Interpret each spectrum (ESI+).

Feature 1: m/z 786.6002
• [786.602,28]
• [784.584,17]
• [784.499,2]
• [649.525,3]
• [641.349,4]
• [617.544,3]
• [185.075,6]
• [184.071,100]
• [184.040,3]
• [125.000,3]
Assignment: PC 36:2, C44H84NO8P, [M+H]+; phosphatidylcholine by its class-specific fragments. Only the total of carbons and double bonds is known. Retention 9.0 min.
Peak formulas, by exact mass: 184.071 = C5H15NO4P+; 786.602 = C44H85NO8P+ (precursor)

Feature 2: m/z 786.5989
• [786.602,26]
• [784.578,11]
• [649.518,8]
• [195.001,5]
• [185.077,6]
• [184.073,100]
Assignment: [M+H]+ of PC 36:2, C44H84NO8P (rule-based lipid annotation). Sum composition; the individual chains are not resolved. Retention 9.0 min.
Peak formulas, by exact mass: 184.073 = C5H15NO4P+; 649.518 = C43H69O4+ (loss of CH16NO4P); 786.602 = C44H85NO8P+ (precursor)

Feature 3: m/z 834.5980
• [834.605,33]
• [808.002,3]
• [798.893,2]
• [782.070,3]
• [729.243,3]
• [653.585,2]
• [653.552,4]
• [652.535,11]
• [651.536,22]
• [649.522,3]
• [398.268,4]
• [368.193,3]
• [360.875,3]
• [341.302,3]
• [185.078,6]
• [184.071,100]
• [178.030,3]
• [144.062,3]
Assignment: Level 3: PC 40:6 | C48H84NO8P | [M+H]+. Sum composition; the individual chains are not resolved. Retention 9.1 min.
Peak formulas, by exact mass: 184.071 = C5H15NO4P+; 185.078 = C9H13O4+; 834.605 = C48H85NO8P+ (precursor)

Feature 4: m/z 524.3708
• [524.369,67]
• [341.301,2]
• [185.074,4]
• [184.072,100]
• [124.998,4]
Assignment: Composition C26H55NO7P+; not identified further. Class: Glycerophospholipids. Retention 9.1 min.
Peak formulas, by exact mass: 184.072 = C5H15NO4P+; 524.369 = C26H55NO7P+ (precursor)

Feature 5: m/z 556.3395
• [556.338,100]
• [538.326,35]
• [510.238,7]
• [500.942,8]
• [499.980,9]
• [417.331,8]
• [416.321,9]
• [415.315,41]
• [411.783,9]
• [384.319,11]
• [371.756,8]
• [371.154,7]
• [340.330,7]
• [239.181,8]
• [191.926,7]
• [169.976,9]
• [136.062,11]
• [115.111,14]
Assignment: Level 3: LPE 24:5 | C29H50NO7P | [M+H]+. Retention 9.1 min.
Peak formulas, by exact mass: 115.111 = C7H15O+; 415.315 = C27H43O3+ (loss of C2H8NO4P); 417.331 = C27H45O3+ (loss of C2H6NO4P); 538.326 = C29H49NO6P+ (loss of H2O); 556.338 = C29H51NO7P+ (precursor)

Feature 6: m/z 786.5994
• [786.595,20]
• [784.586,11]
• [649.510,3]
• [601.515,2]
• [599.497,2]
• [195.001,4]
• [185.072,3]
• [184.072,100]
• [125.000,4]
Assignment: PC 36:2, C44H84NO8P, [M+H]+; phosphatidylcholine by its class-specific fragments. Only the total of carbons and double bonds is known. Retention 9.1 min.
Peak formulas, by exact mass: 184.072 = C5H15NO4P+; 786.595 = C44H85NO8P+ (precursor)

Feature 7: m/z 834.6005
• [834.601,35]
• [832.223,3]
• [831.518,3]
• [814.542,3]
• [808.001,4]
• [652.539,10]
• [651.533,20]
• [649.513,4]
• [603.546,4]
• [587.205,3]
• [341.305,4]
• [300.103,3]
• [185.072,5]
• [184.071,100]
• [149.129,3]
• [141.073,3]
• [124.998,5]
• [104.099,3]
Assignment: PC 40:6, C48H84NO8P, [M+H]+; phosphatidylcholine by its class-specific fragments. Only the total of carbons and double bonds is known. Retention 9.1 min.
Peak formulas, by exact mass: 124.998 = C2H6O4P+; 184.071 = C5H15NO4P+; 834.601 = C48H85NO8P+ (precursor)

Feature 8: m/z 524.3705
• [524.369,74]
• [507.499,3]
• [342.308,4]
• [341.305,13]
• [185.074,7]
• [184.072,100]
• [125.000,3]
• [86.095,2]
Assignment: Composition C26H55NO7P+; not identified further. Class: Glycerophospholipids. Retention 9.1 min.
Peak formulas, by exact mass: 184.072 = C5H15NO4P+; 341.305 = C21H41O3+ (loss of C5H14NO4P); 524.369 = C26H55NO7P+ (precursor)

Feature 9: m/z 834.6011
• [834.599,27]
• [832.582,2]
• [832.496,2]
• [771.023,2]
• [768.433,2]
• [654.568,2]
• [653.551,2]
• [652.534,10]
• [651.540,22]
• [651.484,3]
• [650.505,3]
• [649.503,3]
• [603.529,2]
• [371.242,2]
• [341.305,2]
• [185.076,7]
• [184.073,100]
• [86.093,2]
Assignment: Lipid: PC 40:6 (C48H84NO8P, [M+H]+). Only the total of carbons and double bonds is known. Retention 9.1 min.
Peak formulas, by exact mass: 652.534 = C39H75NO4P+ (loss of C9H10O4); 834.599 = C48H85NO8P+ (precursor)

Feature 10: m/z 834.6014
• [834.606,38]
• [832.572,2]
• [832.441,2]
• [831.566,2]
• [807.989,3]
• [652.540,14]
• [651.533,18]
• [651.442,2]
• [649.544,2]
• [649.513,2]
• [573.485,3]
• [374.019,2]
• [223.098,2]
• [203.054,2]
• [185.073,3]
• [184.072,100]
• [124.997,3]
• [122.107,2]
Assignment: Level 3: PC 40:6 | C48H84NO8P | [M+H]+. Retention 9.2 min.
Peak formulas, by exact mass: 184.072 = C5H15NO4P+

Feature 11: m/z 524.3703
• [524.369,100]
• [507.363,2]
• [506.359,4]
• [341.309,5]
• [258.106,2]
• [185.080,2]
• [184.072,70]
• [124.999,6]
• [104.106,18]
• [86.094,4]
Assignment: Lipid: LPC 18:0 (C26H54NO7P, [M+H]+). Branching and the place of the chain on the backbone are not determined. Retention 9.2 min.
Peak formulas, by exact mass: 86.094 = C5H12N+; 104.106 = C5H14NO+; 124.999 = C2H6O4P+; 184.072 = C5H15NO4P+; 506.359 = C26H53NO6P+ (loss of H2O); 524.369 = C26H55NO7P+ (precursor)

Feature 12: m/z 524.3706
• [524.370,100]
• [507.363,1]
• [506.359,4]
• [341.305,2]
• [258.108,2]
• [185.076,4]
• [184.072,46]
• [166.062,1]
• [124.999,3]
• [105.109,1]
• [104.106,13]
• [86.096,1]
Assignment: LPC 18:0, C26H54NO7P, [M+H]+; lysophosphatidylcholine by its class-specific fragments. The spectrum gives chain length, not branching or attachment site. Retention 9.2 min.
Peak formulas, by exact mass: 104.106 = C5H14NO+; 124.999 = C2H6O4P+; 184.072 = C5H15NO4P+; 506.359 = C26H53NO6P+ (loss of H2O); 524.370 = C26H55NO7P+ (precursor)

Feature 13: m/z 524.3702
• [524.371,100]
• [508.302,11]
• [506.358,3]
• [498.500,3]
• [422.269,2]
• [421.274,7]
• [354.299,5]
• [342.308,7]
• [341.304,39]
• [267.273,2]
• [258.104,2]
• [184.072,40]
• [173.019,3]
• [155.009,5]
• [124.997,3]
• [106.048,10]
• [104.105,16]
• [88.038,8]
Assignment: [M+H]+ of LPC 18:0, C26H54NO7P (rule-based lipid annotation). Branching and the place of the chain on the backbone are not determined. Retention 9.3 min.
Peak formulas, by exact mass: 88.038 = C3H6NO2+; 104.105 = C5H14NO+; 106.048 = C3H8NO3+; 155.009 = C3H8O5P+; 173.019 = C3H10O6P+; 184.072 = C5H15NO4P+; 341.304 = C21H41O3+ (loss of C5H14NO4P); 354.299 = C21H40NO3+ (loss of C5H15O4P); 506.358 = C26H53NO6P+ (loss of H2O); 524.371 = C26H55NO7P+ (precursor)

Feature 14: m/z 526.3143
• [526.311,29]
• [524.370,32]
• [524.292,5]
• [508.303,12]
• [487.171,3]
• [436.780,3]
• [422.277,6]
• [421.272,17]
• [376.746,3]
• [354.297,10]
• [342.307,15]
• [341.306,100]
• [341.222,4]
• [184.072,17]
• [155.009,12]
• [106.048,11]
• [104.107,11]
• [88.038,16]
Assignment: Lipid LPS 18:0 (C24H48NO9P, [M+H]+); chains and positions are not fixed. Retention 9.3 min.
Peak formulas, by exact mass: 88.038 = C3H6NO2+; 104.107 = C5H14NO+; 106.048 = C3H8NO3+; 155.009 = C3H8O5P+; 184.072 = C5H15NO4P+; 341.306 = C21H41O3+ (loss of C3H8NO6P); 354.297 = C21H40NO3+ (loss of C3H9O6P); 421.272 = C21H42O6P+ (loss of C3H7NO3); 508.303 = C24H47NO8P+ (loss of H2O); 526.311 = C24H49NO9P+ (precursor)

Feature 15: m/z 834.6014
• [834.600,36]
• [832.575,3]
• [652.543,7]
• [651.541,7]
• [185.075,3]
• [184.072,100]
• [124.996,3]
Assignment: Fragments are those of a phosphatidylcholine. Mass fits PC 40:6, C48H84NO8P, as [M+H]+. Retention 9.3 min.
Peak formulas, by exact mass: 184.072 = C5H15NO4P+; 834.600 = C48H85NO8P+ (precursor)

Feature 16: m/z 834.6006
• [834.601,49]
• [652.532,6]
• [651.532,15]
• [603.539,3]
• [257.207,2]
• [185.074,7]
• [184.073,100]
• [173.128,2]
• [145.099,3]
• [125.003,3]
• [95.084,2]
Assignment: Level 3: PC 40:6 | C48H84NO8P | [M+H]+. Retention 9.4 min.
Peak formulas, by exact mass: 184.073 = C5H15NO4P+; 834.601 = C48H85NO8P+ (precursor)

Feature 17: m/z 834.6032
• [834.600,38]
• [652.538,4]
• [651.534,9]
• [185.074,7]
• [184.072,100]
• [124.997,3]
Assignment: [M+H]+ of PC 40:6, C48H84NO8P (rule-based lipid annotation). Retention 9.5 min.
Peak formulas, by exact mass: 184.072 = C5H15NO4P+; 834.600 = C48H85NO8P+ (precursor)

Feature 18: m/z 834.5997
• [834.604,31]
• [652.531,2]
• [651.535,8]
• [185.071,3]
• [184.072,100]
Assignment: [M+H]+ of PC 40:6, C48H84NO8P (rule-based lipid annotation). Sum composition; the individual chains are not resolved. Retention 9.5 min.
Peak formulas, by exact mass: 184.072 = C5H15NO4P+; 651.535 = C43H71O4+ (loss of C5H14NO4P); 834.604 = C48H85NO8P+ (precursor)

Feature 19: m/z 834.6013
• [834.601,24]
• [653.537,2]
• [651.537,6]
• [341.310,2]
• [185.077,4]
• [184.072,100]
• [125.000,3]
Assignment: [M+H]+ of PC 40:6, C48H84NO8P (rule-based lipid annotation). Sum composition; the individual chains are not resolved. Retention 9.5 min.
Peak formulas, by exact mass: 184.072 = C5H15NO4P+; 834.601 = C48H85NO8P+ (precursor)

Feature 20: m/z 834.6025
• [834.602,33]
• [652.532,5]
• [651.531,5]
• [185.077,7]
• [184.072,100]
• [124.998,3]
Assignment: Lipid: PC 40:6 (C48H84NO8P, [M+H]+). Retention 9.6 min.
Peak formulas, by exact mass: 184.072 = C5H15NO4P+; 834.602 = C48H85NO8P+ (precursor)

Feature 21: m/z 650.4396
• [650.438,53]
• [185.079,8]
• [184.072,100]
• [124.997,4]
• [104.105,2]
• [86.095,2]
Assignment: Composition C33H65NO9P+; not identified further. Class: Glycerophospholipids. Retention 9.6 min.
Peak formulas, by exact mass: 184.072 = C5H15NO4P+; 650.438 = C33H65NO9P+ (precursor)

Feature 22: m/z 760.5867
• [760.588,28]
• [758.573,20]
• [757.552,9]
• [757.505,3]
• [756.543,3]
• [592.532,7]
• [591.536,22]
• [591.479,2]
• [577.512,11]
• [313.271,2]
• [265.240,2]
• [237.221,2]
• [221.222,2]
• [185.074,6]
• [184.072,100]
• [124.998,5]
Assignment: PC 34:1, C42H82NO8P, [M+H]+; phosphatidylcholine by its class-specific fragments. Only the total of carbons and double bonds is known. Retention 9.6 min.
Peak formulas, by exact mass: 124.998 = C2H6O4P+; 184.072 = C5H15NO4P+; 577.512 = C37H69O4+ (loss of C5H14NO4P); 591.536 = C38H71O4+ (loss of C4H12NO4P); 760.588 = C42H83NO8P+ (precursor)

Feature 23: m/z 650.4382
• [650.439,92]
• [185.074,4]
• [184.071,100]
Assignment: Composition C33H65NO9P+; not identified further. Class: Glycerophospholipids. Retention 9.7 min.
Peak formulas, by exact mass: 184.071 = C5H15NO4P+; 650.439 = C33H65NO9P+ (precursor)

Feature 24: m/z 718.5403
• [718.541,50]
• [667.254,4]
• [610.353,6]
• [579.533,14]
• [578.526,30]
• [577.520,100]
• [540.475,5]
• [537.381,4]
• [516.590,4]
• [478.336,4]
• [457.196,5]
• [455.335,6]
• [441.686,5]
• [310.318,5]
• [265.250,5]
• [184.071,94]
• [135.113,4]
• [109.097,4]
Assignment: Composition C39H77NO8P+; not identified further. Retention 9.7 min.
Peak formulas, by exact mass: 184.071 = C5H15NO4P+; 265.250 = C18H33O+; 540.475 = C36H62NO2+ (loss of C3H15O6P); 577.520 = C37H69O4+ (loss of C2H8NO4P); 579.533 = C37H71O4+ (loss of C2H6NO4P); 718.541 = C39H77NO8P+ (precursor)

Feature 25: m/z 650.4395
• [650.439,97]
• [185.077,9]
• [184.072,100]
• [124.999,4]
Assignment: Composition C33H65NO9P+; not identified further. Class: Glycerophospholipids. Retention 9.7 min.
Peak formulas, by exact mass: 184.072 = C5H15NO4P+; 650.439 = C33H65NO9P+ (precursor)

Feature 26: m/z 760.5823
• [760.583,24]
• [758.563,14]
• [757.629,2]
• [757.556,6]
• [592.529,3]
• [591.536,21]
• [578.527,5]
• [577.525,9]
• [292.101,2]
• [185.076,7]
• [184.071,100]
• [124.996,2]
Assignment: Level 3: PC 34:1 | C42H82NO8P | [M+H]+. Retention 9.7 min.
Peak formulas, by exact mass: 184.071 = C5H15NO4P+; 591.536 = C38H71O4+ (loss of C4H12NO4P); 760.583 = C42H83NO8P+ (precursor)

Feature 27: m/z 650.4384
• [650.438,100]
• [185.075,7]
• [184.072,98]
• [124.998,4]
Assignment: Composition C33H65NO9P+; not identified further. Class: Glycerophospholipids. Retention 9.7 min.
Peak formulas, by exact mass: 124.998 = C2H6O4P+; 184.072 = C5H15NO4P+; 650.438 = C33H65NO9P+ (precursor)

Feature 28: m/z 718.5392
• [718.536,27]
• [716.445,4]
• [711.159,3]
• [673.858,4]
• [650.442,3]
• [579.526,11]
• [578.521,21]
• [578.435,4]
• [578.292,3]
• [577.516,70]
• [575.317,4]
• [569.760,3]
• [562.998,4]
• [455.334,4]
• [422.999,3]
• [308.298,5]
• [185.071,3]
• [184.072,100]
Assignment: Composition C39H77NO8P+; not identified further. Retention 9.7 min.
Peak formulas, by exact mass: 184.072 = C5H15NO4P+; 577.516 = C37H69O4+ (loss of C2H8NO4P); 718.536 = C39H77NO8P+ (precursor)

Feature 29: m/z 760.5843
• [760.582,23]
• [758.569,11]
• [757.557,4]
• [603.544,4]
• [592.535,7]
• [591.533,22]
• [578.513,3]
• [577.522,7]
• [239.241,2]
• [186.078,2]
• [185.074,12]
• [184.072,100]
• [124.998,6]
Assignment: phosphatidylcholine; PC 34:1; C42H82NO8P; [M+H]+. Only the total of carbons and double bonds is known. Retention 9.8 min.
Peak formulas, by exact mass: 124.998 = C2H6O4P+; 184.072 = C5H15NO4P+; 591.533 = C38H71O4+ (loss of C4H12NO4P); 760.582 = C42H83NO8P+ (precursor)

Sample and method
Organism: Mus musculus
Acquired on: Bruker impact HD (Q-TOF)
Time: embryonic day 15.5
Data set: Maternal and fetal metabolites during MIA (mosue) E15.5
